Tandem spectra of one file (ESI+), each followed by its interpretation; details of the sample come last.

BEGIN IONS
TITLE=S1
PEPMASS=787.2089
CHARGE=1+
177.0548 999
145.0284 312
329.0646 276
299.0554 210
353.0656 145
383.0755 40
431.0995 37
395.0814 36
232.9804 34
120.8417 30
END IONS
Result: COc1cc(C=CC(=O)OCC2OC(OC3C(c4c(O)cc5oc(-c6ccc(O)c(O)c6)cc(=O)c5c4O)OC(CO)C(O)C3O)C(O)C(O)C2O)ccc1O or a close isomer (C37H38O19, [M+H]+). Likely class: Flavonoids. tR 147 s.
Ranked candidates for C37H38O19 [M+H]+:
- COc1cc(C=CC(=O)OCC2OC(OC3C(c4c(O)cc5oc(-c6ccc(O)c(O)c6)cc(=O)c5c4O)OC(CO)C(O)C3O)C(O)C(O)C2O)ccc1O: 0.19
- 7-O-(6-feruoylglucosyl)isoorientin, COc1cc(C=CC(=O)OCC2OC(Oc3cc4oc(-c5ccc(O)c(O)c5)cc(=O)c4c(O)c3C3OC(CO)C(O)C(O)C3O)C(O)C(O)C2O)ccc1O: 0.08
- not listed: 0.73
Assigned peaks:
- 353.0656 C19H13O7+
- 329.0646 C17H13O7+
- 299.0554 C16H11O6+
- 177.0548 C10H9O3+
- 145.0284 C9H5O2+

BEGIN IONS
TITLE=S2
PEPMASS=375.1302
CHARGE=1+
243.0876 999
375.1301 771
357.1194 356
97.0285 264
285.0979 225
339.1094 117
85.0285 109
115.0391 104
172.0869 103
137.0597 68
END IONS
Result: Likely formula C17H18N4O6 ([M+H]+, ion C17H19N4O6+). Likely class: Pteridines and derivatives. tR 129 s.
Ranked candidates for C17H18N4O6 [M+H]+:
- Cc1cc2nc3c(=O)[nH]c(=O)nc-3n(CC(O)C(O)C(=O)CO)c2cc1C: 0.30
- Cc1cc2nc3c(=O)[nH]c(=O)nc-3n(CC3OC(O)C(O)C3O)c2cc1C: 0.12
- not listed: 0.58
Assigned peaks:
- 375.1301 C17H19N4O6+ (precursor)
- 357.1194 C17H17N4O5+
- 339.1094 C17H15N4O4+
- 285.0979 C14H13N4O3+
- 243.0876 C12H11N4O2+
- 172.0869 C10H10N3+
- 137.0597 C8H9O2+
- 115.0391 C5H7O3+
- 97.0285 C5H5O2+
- 85.0285 C4H5O2+

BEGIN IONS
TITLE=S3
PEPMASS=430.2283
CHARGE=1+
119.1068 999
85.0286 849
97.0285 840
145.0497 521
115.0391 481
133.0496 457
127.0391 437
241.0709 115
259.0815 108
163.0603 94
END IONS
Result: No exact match. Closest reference: 3-Hexenylvicianoside, CCC=CCCOC1OC(COC2OCC(O)C(O)C2O)C(O)C(O)C1O ([M+NH4]+ 412.2177), shifted by +18.0106 (+H2O). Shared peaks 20, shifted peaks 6. Ion formula C17H36NO11+. The link is tentative. tR 118 s.
Assigned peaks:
- 163.0603 C6H11O5+
- 145.0497 C6H9O4+
- 133.0496 C5H9O4+
- 127.0391 C6H7O3+
- 119.1068 C6H15O2+
- 115.0391 C5H7O3+
- 97.0285 C5H5O2+
- 85.0286 C4H5O2+

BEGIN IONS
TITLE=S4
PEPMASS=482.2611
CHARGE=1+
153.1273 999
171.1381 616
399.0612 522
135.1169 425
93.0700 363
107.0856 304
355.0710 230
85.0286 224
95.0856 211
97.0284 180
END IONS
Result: Likely formula C21H36O11 ([M+NH4]+, ion C21H40NO11+). tR 149 s.
Assigned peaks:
- 171.1381 C10H19O2+
- 153.1273 C10H17O+
- 135.1169 C10H15+
- 107.0856 C8H11+
- 97.0284 C5H5O2+
- 95.0856 C7H11+
- 93.0700 C7H9+
- 85.0286 C4H5O2+

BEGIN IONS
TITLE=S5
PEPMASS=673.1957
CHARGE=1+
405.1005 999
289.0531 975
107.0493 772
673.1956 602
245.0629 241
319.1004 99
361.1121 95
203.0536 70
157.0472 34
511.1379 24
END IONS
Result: Likely formula C27H38O18 ([M+Na]+, ion C27H38NaO18+). tR 113 s.
Assigned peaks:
- 673.1956 C27H38NaO18+ (precursor)
- 405.1005 C14H22NaO12+
- 319.1004 C11H20NaO9+
- 289.0531 C9H14NaO9+
- 245.0629 C8H14NaO7+
- 203.0536 C6H12NaO6+
- 107.0493 C7H7O+

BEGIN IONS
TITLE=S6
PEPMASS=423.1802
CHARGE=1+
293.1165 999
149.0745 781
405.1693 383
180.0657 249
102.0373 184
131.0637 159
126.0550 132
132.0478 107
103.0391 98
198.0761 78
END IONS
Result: Likely formula C17H30N2O8S ([M+H]+, ion C17H31N2O8S+). tR 118 s.
Ranked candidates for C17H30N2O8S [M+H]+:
- CC(C)(CO)C(O)C(=O)NCCC(=O)NCCSC(=O)CC(O)CCC(=O)O: 0.11
- CC(O)(CC(=O)O)CC(=O)SCCNC(=O)CCNC(=O)C(O)C(C)(C)CO (in silico): 0.05
- not listed: 0.84
Assigned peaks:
- 405.1693 C17H29N2O7S+
- 293.1165 C11H21N2O5S+
- 198.0761 C9H12NO4+
- 180.0657 C9H10NO3+
- 149.0745 C5H13N2OS+
- 132.0478 C5H10NOS+
- 131.0637 C5H11N2S+
- 126.0550 C6H8NO2+
- 103.0391 C4H7O3+
- 102.0373 C4H8NS+

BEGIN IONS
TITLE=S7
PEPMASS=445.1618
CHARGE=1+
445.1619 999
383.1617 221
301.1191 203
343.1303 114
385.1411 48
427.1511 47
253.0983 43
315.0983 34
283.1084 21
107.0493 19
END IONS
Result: Likely formula C17H30N2O8S ([M+Na]+, ion C17H30N2NaO8S+). This ion alone may not settle the call. tR 116 s.
Assigned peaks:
- 445.1619 C17H30N2NaO8S+ (precursor)
- 427.1511 C17H28N2NaO7S+
- 385.1411 C15H26N2NaO6S+
- 383.1617 C16H28N2NaO5S+
- 343.1303 C13H24N2NaO5S+
- 315.0983 C11H20N2NaO5S+
- 283.1084 C11H20N2NaO3S+
- 253.0983 C10H18N2NaO2S+
- 107.0493 C7H7O+

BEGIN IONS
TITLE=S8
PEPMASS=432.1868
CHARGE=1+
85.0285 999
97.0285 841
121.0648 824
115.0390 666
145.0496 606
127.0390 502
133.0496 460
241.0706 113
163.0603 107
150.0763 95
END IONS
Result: Level 3: related to the [M+NH4]+ ion of Phenylethyl primeveroside, OC1COC(OCC2OC(OCCc3ccccc3)C(O)C(O)C2O)C(O)C1O, with -H2 (-2.0157 Da). (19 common, 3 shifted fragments) So [M+NH4]+ of C19H26O10. The formula is firmer than the structure. tR 137 s.
Assigned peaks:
- 241.0706 C11H13O6+
- 163.0603 C6H11O5+
- 150.0763 C5H12NO4+
- 145.0496 C6H9O4+
- 133.0496 C5H9O4+
- 127.0390 C6H7O3+
- 115.0390 C5H7O3+
- 97.0285 C5H5O2+
- 85.0285 C4H5O2+

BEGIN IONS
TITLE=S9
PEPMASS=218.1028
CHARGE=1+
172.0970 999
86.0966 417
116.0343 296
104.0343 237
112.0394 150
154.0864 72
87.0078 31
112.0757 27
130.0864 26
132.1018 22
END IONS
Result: Likely formula C9H15NO5 ([M+H]+, ion C9H16NO5+). Likely class: Carboxylic acids and derivatives. tR 114 s.
Ranked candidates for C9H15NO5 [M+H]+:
- 2-[(2-carboxyacetyl)amino]-4-methylpentanoic acid, CC(C)CC(NC(=O)CC(=O)O)C(=O)O (in silico): 0.20
- not listed: 0.80
Assigned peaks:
- 172.0970 C8H14NO3+
- 154.0864 C8H12NO2+
- 116.0343 C4H6NO3+
- 112.0394 C5H6NO2+
- 104.0343 C3H6NO3+
- 86.0966 C5H12N+

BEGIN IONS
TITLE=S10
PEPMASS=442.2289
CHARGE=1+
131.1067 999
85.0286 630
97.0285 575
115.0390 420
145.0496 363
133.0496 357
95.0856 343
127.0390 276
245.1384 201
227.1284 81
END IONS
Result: Likely formula C18H32O11 ([M+NH4]+, ion C18H36NO11+). Likely class: Fatty Acyls. tR 136 s.
Assigned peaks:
- 245.1384 C12H21O5+
- 227.1284 C12H19O4+
- 145.0496 C6H9O4+
- 133.0496 C5H9O4+
- 131.1067 C7H15O2+
- 127.0390 C6H7O3+
- 115.0390 C5H7O3+
- 97.0285 C5H5O2+
- 95.0856 C7H11+
- 85.0286 C4H5O2+

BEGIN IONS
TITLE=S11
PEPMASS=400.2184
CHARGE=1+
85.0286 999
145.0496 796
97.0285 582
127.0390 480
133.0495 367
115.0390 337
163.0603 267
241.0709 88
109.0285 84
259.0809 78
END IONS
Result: Likely formula C16H30O10 ([M+NH4]+, ion C16H34NO10+). Likely class: Fatty Acyls. tR 121 s.
Ranked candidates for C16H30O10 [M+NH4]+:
- CC(C)CCOC1OC(COC2OCC(O)C(O)C2O)C(O)C(O)C1O: 0.13
- CCCCCOC1OC(COC2OCC(O)C(O)C2O)C(O)C(O)C1O (in silico): 0.07
- not listed: 0.80
Assigned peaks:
- 163.0603 C6H11O5+
- 145.0496 C6H9O4+
- 133.0495 C5H9O4+
- 127.0390 C6H7O3+
- 115.0390 C5H7O3+
- 109.0285 C6H5O2+
- 97.0285 C5H5O2+
- 85.0286 C4H5O2+

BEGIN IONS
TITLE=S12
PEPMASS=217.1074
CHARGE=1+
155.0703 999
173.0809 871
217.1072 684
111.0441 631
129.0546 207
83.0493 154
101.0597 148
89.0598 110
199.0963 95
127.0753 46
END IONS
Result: Ion formula C10H17O5+; adduct and structure open. tR 140 s.
Assigned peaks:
- 217.1072 C10H17O5+ (precursor)
- 199.0963 C10H15O4+
- 173.0809 C8H13O4+
- 155.0703 C8H11O3+
- 129.0546 C6H9O3+
- 127.0753 C7H11O2+
- 111.0441 C6H7O2+
- 101.0597 C5H9O2+
- 89.0598 C4H9O2+
- 83.0493 C5H7O+

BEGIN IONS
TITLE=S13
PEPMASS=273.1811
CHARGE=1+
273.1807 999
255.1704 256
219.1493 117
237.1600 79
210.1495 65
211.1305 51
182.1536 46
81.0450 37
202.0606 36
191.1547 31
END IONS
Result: Likely formula C13H24N2O4 ([M+H]+, ion C13H25N2O4+). tR 123 s.
Assigned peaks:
- 273.1807 C13H25N2O4+ (precursor)
- 255.1704 C13H23N2O3+
- 237.1600 C13H21N2O2+
- 219.1493 C13H19N2O+
- 210.1495 C12H20NO2+
- 191.1547 C12H19N2+
- 182.1536 C11H20NO+
- 81.0450 C4H5N2+

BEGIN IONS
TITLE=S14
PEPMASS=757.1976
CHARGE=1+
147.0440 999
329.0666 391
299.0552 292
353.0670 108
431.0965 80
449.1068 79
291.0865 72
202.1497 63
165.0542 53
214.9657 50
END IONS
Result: Isoorientin 2''-[p-coumaroyl-(->6)-glucoside], O=C(C=Cc1ccc(O)cc1)OCC1OC(OC2C(c3c(O)cc4oc(-c5ccc(O)c(O)c5)cc(=O)c4c3O)OC(CO)C(O)C2O)C(O)C(O)C1O or a close isomer (C36H36O18, [M+H]+). Likely class: Flavonoids. tR 147 s.
Ranked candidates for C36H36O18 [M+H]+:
- Isoorientin 2''-[p-coumaroyl-(->6)-glucoside], O=C(C=Cc1ccc(O)cc1)OCC1OC(OC2C(c3c(O)cc4oc(-c5ccc(O)c(O)c5)cc(=O)c4c3O)OC(CO)C(O)C2O)C(O)C(O)C1O: 0.10
- O=C(C=Cc1ccc(O)cc1)OCC1OC(Oc2cc3oc(-c4ccc(O)c(O)c4)cc(=O)c3c(O)c2C2OC(CO)C(O)C(O)C2O)C(O)C(O)C1O (in silico): 0.07
- not listed: 0.83
Assigned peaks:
- 449.1068 C21H21O11+
- 431.0965 C21H19O10+
- 353.0670 C19H13O7+
- 329.0666 C17H13O7+
- 299.0552 C16H11O6+
- 291.0865 C15H15O6+
- 165.0542 C9H9O3+
- 147.0440 C9H7O2+

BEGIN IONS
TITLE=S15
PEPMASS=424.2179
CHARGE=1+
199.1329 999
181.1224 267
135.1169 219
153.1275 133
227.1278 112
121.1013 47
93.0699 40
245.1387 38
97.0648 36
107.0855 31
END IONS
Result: Likely formula C18H30O10 ([M+NH4]+, ion C18H34NO10+). Likely class: Fatty Acyls. tR 157 s.
Assigned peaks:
- 227.1278 C12H19O4+
- 199.1329 C11H19O3+
- 181.1224 C11H17O2+
- 153.1275 C10H17O+
- 135.1169 C10H15+
- 121.1013 C9H13+
- 93.0699 C7H9+

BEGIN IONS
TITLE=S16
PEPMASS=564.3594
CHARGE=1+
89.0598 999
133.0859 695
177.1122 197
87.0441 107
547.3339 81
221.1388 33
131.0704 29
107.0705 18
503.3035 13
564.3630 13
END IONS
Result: Putatively dodecaethylene glycol (C24H50O13, [M+NH4]+): OCCOCCOCCOCCOCCOCCOCCOCCOCCOCCOCCOCCO. (Organic oxygen compounds / Organooxygen compounds). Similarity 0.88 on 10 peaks. tR 143 s.
Assigned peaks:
- 564.3630 C24H54NO13+ (precursor)
- 547.3339 C24H51O13+
- 221.1388 C10H21O5+ from *CCOCCOCCOCCOCCO
- 177.1122 C8H17O4+ from *CCOCCOCCOCCO
- 133.0859 C6H13O3+ from *CCOCCOCCO
- 131.0704 C6H11O3+
- 89.0598 C4H9O2+ from *CCOCCO
- 87.0441 C4H7O2+

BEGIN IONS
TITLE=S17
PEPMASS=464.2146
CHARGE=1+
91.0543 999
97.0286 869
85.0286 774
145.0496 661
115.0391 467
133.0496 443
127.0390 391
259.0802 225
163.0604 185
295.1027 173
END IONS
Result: Likely formula C20H30O11 ([M+NH4]+, ion C20H34NO11+). tR 111 s.
Assigned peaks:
- 295.1027 C11H19O9+
- 259.0802 C11H15O7+
- 163.0604 C6H11O5+
- 145.0496 C6H9O4+
- 133.0496 C5H9O4+
- 127.0390 C6H7O3+
- 115.0391 C5H7O3+
- 97.0286 C5H5O2+
- 91.0543 C7H7+
- 85.0286 C4H5O2+

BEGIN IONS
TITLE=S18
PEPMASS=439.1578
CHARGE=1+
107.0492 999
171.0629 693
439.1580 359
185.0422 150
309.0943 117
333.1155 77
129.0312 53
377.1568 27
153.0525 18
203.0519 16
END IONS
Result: Ion formula C19H28NaO10+; adduct and structure open. Likely class: Organooxygen compounds. tR 115 s.
Assigned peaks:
- 439.1580 C19H28NaO10+ (precursor)
- 333.1155 C12H22NaO9+
- 309.0943 C13H18NaO7+
- 185.0422 C6H10NaO5+
- 171.0629 C6H12NaO4+
- 129.0312 C7H6NaO+
- 107.0492 C7H7O+

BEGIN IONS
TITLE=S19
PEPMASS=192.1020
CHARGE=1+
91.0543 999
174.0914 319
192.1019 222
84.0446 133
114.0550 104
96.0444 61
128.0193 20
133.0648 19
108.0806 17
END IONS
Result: Ion formula C11H14NO2+; adduct and structure open. tR 135 s.
Assigned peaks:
- 192.1019 C11H14NO2+ (precursor)
- 174.0914 C11H12NO+
- 114.0550 C5H8NO2+
- 96.0444 C5H6NO+
- 91.0543 C7H7+
- 84.0446 C4H6NO+

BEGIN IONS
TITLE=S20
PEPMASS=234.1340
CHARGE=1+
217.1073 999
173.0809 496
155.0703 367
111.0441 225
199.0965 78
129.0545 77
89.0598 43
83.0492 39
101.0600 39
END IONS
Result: Ion formula C10H20NO5+; adduct and structure open. tR 140 s.
Assigned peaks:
- 217.1073 C10H17O5+
- 199.0965 C10H15O4+
- 173.0809 C8H13O4+
- 155.0703 C8H11O3+
- 129.0545 C6H9O3+
- 111.0441 C6H7O2+
- 89.0598 C4H9O2+

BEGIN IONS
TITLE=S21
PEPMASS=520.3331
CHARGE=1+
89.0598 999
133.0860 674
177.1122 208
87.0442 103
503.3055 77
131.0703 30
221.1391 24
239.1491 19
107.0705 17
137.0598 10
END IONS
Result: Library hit: undecaethylene glycol; C22H46O12; [M+NH4]+; OCCOCCOCCOCCOCCOCCOCCOCCOCCOCCOCCO. Compound class: Organic oxygen compounds / Organooxygen compounds. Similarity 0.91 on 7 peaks. tR 138 s.
Assigned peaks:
- 503.3055 C22H47O12+
- 221.1391 C10H21O5+ from *CCOCCOCCOCCOCCO
- 177.1122 C8H17O4+ from *CCOCCOCCOCCO
- 133.0860 C6H13O3+ from *CCOCCOCCO
- 131.0703 C6H11O3+
- 89.0598 C4H9O2+ from *CCOCCO
- 87.0442 C4H7O2+

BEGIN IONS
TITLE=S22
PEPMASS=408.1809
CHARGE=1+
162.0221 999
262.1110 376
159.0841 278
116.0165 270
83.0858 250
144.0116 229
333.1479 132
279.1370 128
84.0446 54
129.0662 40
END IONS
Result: Likely formula C16H29N3O7S ([M+H]+, ion C16H30N3O7S+). Likely class: Carboxylic acids and derivatives. tR 110 s.
Ranked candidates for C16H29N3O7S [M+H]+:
- CCCC(CCO)SCC(NC(=O)CCC(N)C(=O)O)C(=O)NCC(=O)O: 0.30
- not listed: 0.70
Assigned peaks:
- 333.1479 C14H25N2O5S+
- 279.1370 C11H23N2O4S+
- 262.1110 C11H20NO4S+
- 162.0221 C5H8NO3S+
- 159.0841 C8H15OS+
- 144.0116 C5H6NO2S+
- 116.0165 C4H6NOS+
- 84.0446 C4H6NO+
- 83.0858 C6H11+

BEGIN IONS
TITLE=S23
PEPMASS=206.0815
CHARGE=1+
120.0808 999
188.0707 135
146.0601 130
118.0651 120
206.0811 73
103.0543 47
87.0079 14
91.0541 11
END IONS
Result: Ion formula C11H12NO3+; adduct and structure open. May be an in-source fragment. tR 133 s.
Assigned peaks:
- 206.0811 C11H12NO3+ (precursor)
- 188.0707 C11H10NO2+
- 146.0601 C9H8NO+
- 120.0808 C8H10N+
- 118.0651 C8H8N+
- 103.0543 C8H7+

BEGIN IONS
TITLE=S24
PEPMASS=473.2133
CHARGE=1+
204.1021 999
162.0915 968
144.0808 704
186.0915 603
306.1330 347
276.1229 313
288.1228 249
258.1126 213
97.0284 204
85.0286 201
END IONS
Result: Likely formula C21H29NO10 ([M+NH4]+, ion C21H33N2O10+). tR 139 s.
Assigned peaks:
- 306.1330 C16H20NO5+
- 276.1229 C15H18NO4+
- 258.1126 C15H16NO3+
- 204.1021 C12H14NO2+
- 186.0915 C12H12NO+
- 162.0915 C10H12NO+
- 144.0808 C10H10N+
- 97.0284 C5H5O2+
- 85.0286 C4H5O2+

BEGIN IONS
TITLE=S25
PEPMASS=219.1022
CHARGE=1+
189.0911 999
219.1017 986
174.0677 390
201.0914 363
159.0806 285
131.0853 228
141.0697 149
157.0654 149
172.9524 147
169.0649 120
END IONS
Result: Ion formula C13H15O3+; adduct and structure open. tR 154 s.
Assigned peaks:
- 219.1017 C13H15O3+ (precursor)
- 201.0914 C13H13O2+
- 189.0911 C12H13O2+
- 174.0677 C11H10O2+•
- 169.0649 C12H9O+
- 159.0806 C11H11O+
- 157.0654 C11H9O+
- 141.0697 C11H9+
- 131.0853 C10H11+

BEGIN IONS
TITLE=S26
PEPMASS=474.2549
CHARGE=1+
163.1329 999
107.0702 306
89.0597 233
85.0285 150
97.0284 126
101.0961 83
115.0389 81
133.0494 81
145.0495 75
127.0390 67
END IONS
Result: Likely formula C19H36O12 ([M+NH4]+, ion C19H40NO12+). Likely class: Organooxygen compounds. tR 130 s.
Assigned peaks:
- 163.1329 C8H19O3+
- 145.0495 C6H9O4+
- 133.0494 C5H9O4+
- 127.0390 C6H7O3+
- 115.0389 C5H7O3+
- 107.0702 C4H11O3+
- 101.0961 C6H13O+
- 97.0284 C5H5O2+
- 89.0597 C4H9O2+
- 85.0285 C4H5O2+

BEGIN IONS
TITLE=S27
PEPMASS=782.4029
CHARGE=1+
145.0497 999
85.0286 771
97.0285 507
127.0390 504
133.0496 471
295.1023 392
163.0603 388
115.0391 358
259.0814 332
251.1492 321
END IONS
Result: Likely formula C16H30O10 ([2M+NH4]+, ion C32H64NO20+). Likely class: Fatty Acyls. This ion alone may not settle the call. tR 119 s.
Assigned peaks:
- 295.1023 C11H19O9+
- 259.0814 C11H15O7+
- 251.1492 C11H23O6+
- 163.0603 C6H11O5+
- 145.0497 C6H9O4+
- 133.0496 C5H9O4+
- 127.0390 C6H7O3+
- 115.0391 C5H7O3+
- 97.0285 C5H5O2+
- 85.0286 C4H5O2+

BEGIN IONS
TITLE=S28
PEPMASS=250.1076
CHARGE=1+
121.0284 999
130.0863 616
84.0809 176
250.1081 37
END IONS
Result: Likely formula C13H15NO4 ([M+H]+, ion C13H16NO4+). tR 153 s.
Ranked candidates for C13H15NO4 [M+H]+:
- 1-(4-hydroxybenzoyl)piperidine-2-carboxylic acid, O=C(O)C1CCCCN1C(=O)c1ccc(O)cc1: 0.12
- 1-(4-hydroxybenzoyl)-2-methylpyrrolidine-2-carboxylic acid, CC1(C(=O)O)CCCN1C(=O)c1ccc(O)cc1: 0.05
- not listed: 0.83
Assigned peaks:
- 250.1081 C13H16NO4+ (precursor)
- 130.0863 C6H12NO2+
- 121.0284 C7H5O2+
- 84.0809 C5H10N+

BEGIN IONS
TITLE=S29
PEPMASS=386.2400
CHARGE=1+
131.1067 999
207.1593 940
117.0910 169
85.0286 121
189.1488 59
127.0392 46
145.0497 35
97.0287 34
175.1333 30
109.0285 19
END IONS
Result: Likely formula C16H32O9 ([M+NH4]+, ion C16H36NO9+). tR 126 s.
Assigned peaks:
- 207.1593 C10H23O4+
- 189.1488 C10H21O3+
- 131.1067 C7H15O2+
- 127.0392 C6H7O3+
- 117.0910 C6H13O2+
- 85.0286 C4H5O2+

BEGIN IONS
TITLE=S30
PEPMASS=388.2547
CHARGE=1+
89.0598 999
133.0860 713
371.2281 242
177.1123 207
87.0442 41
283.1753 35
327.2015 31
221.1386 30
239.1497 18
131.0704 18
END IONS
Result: [M+NH4]+ of C16H34O9: Octaethylene glycol, OCCOCCOCCOCCOCCOCCOCCOCCO. Likely class: Organooxygen compounds. tR 118 s.
Ranked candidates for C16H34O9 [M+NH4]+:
- Octaethylene glycol, OCCOCCOCCOCCOCCOCCOCCOCCO: 0.91
- not listed: 0.09
Assigned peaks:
- 371.2281 C16H35O9+
- 177.1123 C8H17O4+ from *CCOCCOCCOCCO
- 133.0860 C6H13O3+ from *CCOCCOCCO
- 89.0598 C4H9O2+ from *CCOCCO
- 87.0442 C4H7O2+

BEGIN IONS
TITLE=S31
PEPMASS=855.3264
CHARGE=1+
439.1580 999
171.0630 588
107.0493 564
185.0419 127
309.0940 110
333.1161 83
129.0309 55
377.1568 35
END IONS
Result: Ion formula C38H56NaO20+; adduct and structure open. Likely class: Organooxygen compounds. tR 115 s.
Assigned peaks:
- 333.1161 C12H22NaO9+
- 309.0940 C13H18NaO7+
- 185.0419 C6H10NaO5+
- 171.0630 C6H12NaO4+
- 129.0309 C7H6NaO+
- 107.0493 C7H7O+

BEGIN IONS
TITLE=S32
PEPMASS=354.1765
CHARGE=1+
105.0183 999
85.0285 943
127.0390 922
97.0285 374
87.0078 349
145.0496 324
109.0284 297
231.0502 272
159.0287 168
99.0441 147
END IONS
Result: Likely formula C14H24O9 ([M+NH4]+, ion C14H28NO9+). Likely class: Fatty Acyls. tR 149 s.
Ranked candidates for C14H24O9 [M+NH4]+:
- CC(C)CCOC1OC(COC(=O)CC(=O)O)C(O)C(O)C1O (in silico): 0.07
- CCCCCOC1OC(COC(=O)CC(=O)O)C(O)C(O)C1O (in silico): 0.05
- not listed: 0.88
Assigned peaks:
- 159.0287 C6H7O5+
- 145.0496 C6H9O4+
- 127.0390 C6H7O3+
- 109.0284 C6H5O2+
- 105.0183 C3H5O4+
- 99.0441 C5H7O2+
- 97.0285 C5H5O2+
- 87.0078 C3H3O3+
- 85.0285 C4H5O2+

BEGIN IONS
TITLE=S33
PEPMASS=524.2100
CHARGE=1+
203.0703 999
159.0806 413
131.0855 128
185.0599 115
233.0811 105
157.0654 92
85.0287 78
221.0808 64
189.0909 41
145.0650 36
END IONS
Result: Likely formula C25H30O11 ([M+NH4]+, ion C25H34NO11+). tR 146 s.
Assigned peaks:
- 233.0811 C13H13O4+
- 221.0808 C12H13O4+
- 203.0703 C12H11O3+
- 189.0909 C12H13O2+
- 185.0599 C12H9O2+
- 159.0806 C11H11O+
- 157.0654 C11H9O+
- 131.0855 C10H11+
- 85.0287 C4H5O2+

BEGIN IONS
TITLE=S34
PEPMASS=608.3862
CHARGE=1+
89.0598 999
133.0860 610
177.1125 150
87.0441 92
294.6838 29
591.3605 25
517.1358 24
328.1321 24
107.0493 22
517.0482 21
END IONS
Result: [M+NH4]+ of C26H54O14: HO-PEG13-OH, OCCOCCOCCOCCOCCOCCOCCOCCOCCOCCOCCOCCOCCO. Likely class: Organooxygen compounds. tR 148 s.
Ranked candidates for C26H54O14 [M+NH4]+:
- HO-PEG13-OH, OCCOCCOCCOCCOCCOCCOCCOCCOCCOCCOCCOCCOCCO: 0.96
- not listed: 0.04
Assigned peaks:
- 177.1125 C8H17O4+ from *CCOCCOCCOCCO
- 133.0860 C6H13O3+ from *CCOCCOCCO
- 89.0598 C4H9O2+ from *CCOCCO
- 87.0441 C4H7O2+

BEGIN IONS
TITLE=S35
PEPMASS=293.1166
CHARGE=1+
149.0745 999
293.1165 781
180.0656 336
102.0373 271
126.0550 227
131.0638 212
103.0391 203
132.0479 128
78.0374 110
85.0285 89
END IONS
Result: Ion formula C11H21N2O5S+; adduct and structure open. tR 118 s.
Assigned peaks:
- 293.1165 C11H21N2O5S+ (precursor)
- 180.0656 C9H10NO3+
- 149.0745 C5H13N2OS+
- 132.0479 C5H10NOS+
- 131.0638 C5H11N2S+
- 126.0550 C6H8NO2+
- 103.0391 C4H7O3+
- 102.0373 C4H8NS+
- 85.0285 C4H5O2+
- 78.0374 C2H8NS+

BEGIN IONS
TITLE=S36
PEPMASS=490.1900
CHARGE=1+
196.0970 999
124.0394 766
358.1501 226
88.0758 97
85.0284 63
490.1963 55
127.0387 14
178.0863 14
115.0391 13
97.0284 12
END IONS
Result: Ion formula C21H32NO12+; adduct and structure open. Likely class: Pyridines and derivatives. tR 111 s.
Assigned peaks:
- 490.1963 C21H32NO12+ (precursor)
- 358.1501 C16H24NO8+
- 196.0970 C10H14NO3+
- 124.0394 C6H6NO2+
- 88.0758 C4H10NO+
- 85.0284 C4H5O2+

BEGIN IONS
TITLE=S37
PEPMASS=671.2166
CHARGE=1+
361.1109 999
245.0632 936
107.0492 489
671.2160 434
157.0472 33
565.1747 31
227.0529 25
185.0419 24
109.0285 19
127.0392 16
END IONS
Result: Likely formula C28H40O17 ([M+Na]+, ion C28H40NaO17+). tR 150 s.
Assigned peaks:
- 671.2160 C28H40NaO17+ (precursor)
- 361.1109 C13H22NaO10+
- 245.0632 C8H14NaO7+
- 107.0492 C7H7O+

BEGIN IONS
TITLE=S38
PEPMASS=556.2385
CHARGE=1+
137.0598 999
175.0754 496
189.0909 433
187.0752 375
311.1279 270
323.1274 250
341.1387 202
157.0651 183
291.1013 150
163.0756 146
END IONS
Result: Level 2: C26H34O12 | [M+NH4]+ | O(c1ccc(C2OCC(C(O)c3ccc(O)c(OC)c3)C2CO)cc1OC)C1OC(CO)C(O)C(O)C1O No standard was run, so an isomer is possible. Class: Lignans, neolignans and related compounds / Lignan glycosides. tR 123 s.
Assigned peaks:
- 291.1013 C19H15O3+
- 189.0909 C12H13O2+
- 187.0752 C12H11O2+
- 175.0754 C11H11O2+
- 163.0756 C10H11O2+
- 157.0651 C11H9O+
- 137.0598 C8H9O2+

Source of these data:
Species: Cucumis melo
Mass spectrometer: Q Exactive
Material: root, start section
Time: 5 days
Dataset: bacterized roots
Keywords: Bacterized melon roots
